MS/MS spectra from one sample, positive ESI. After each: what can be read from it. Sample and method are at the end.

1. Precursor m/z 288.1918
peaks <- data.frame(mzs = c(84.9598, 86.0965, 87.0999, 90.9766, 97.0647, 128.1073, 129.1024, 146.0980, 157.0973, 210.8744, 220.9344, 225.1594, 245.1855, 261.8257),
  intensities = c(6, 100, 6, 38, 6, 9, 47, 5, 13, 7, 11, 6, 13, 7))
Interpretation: Likely formula C13H25N3O4 ([M+H]+, ion C13H26N3O4+). Confidence 0.98. RT = 3.1 min.
Ranked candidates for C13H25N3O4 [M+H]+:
- CCC(C)C(NC(=O)C(CC(C)C)NC(N)=O)C(=O)O 0.10
- CCC(C)C(NC(N)=O)C(=O)NC(CC(C)C)C(=O)O 0.04
- something else 0.86
Fragment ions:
- m/z 86.0965 C5H12N+
- m/z 97.0647 C6H9O+
- m/z 128.1073 C7H14NO+
- m/z 129.1024 C6H13N2O+
- m/z 157.0973 C7H13N2O2+
- m/z 225.1594 C12H21N2O2+ loss of CH5NO2
- m/z 245.1855 C12H25N2O3+ loss of HNCO

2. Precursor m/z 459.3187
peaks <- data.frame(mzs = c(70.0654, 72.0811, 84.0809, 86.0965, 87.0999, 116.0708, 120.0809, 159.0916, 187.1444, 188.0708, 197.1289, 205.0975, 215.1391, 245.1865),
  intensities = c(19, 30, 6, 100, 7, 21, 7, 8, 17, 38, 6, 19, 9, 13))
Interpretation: Likely formula C22H42N4O6 ([M+H]+, ion C22H43N4O6+). Confidence 0.95. RT = 3.0 min.
Fragment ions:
- m/z 70.0654 C4H8N+
- m/z 72.0811 C4H10N+
- m/z 84.0809 C5H10N+
- m/z 86.0965 C5H12N+
- m/z 116.0708 C5H10NO2+
- m/z 120.0809 C8H10N+
- m/z 159.0916 C10H11N2+
- m/z 187.1444 C9H19N2O2+
- m/z 188.0708 C11H10NO2+
- m/z 197.1289 C10H17N2O2+
- m/z 205.0975 C11H13N2O2+
- m/z 215.1391 C10H19N2O3+
- m/z 245.1865 C12H25N2O3+

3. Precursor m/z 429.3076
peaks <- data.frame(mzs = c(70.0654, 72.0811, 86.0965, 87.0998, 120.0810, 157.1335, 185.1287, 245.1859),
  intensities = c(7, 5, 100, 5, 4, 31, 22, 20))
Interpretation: Likely formula C21H40N4O5 ([M+H]+, ion C21H41N4O5+). Confidence 0.99. RT = 3.0 min.
Fragment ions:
- m/z 70.0654 C4H8N+
- m/z 72.0811 C4H10N+
- m/z 86.0965 C5H12N+
- m/z 120.0810 C8H10N+
- m/z 157.1335 C8H17N2O+
- m/z 185.1287 C9H17N2O2+
- m/z 245.1859 C12H25N2O3+

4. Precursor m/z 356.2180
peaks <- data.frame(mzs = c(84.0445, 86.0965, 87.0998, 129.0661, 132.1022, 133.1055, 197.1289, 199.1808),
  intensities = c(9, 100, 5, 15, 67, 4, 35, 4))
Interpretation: Composition C17H30N3O5+; not identified further. Confidence 1.00. RT = 3.0 min.
Fragment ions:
- m/z 84.0445 C4H6NO+
- m/z 86.0965 C5H12N+
- m/z 129.0661 C5H9N2O2+
- m/z 132.1022 C6H14NO2+
- m/z 197.1289 C10H17N2O2+
- m/z 199.1808 C11H23N2O+

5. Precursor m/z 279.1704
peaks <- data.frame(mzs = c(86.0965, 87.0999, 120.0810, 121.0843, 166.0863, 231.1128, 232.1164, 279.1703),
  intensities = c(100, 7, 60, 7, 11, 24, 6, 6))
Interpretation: C15H22N2O3, [M+H]+: H-Leu-Phe-OH or an isomer (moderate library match). CC(C)CC(N)C(=O)NC(Cc1ccccc1)C(=O)O. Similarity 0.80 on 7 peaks. RT = 3.0 min.
Fragment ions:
- m/z 86.0965 C5H12N+
- m/z 120.0810 C8H10N+
- m/z 166.0863 C9H12NO2+
- m/z 279.1703 C15H23N2O3+ (precursor)

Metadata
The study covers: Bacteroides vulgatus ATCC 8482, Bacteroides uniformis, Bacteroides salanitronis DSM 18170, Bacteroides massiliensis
MS platform: Q Exactive
Preparation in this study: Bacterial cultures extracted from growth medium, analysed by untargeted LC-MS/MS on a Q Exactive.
Strain: G000209385 | Lachnospiraceae bacterium 2_1_58
Project: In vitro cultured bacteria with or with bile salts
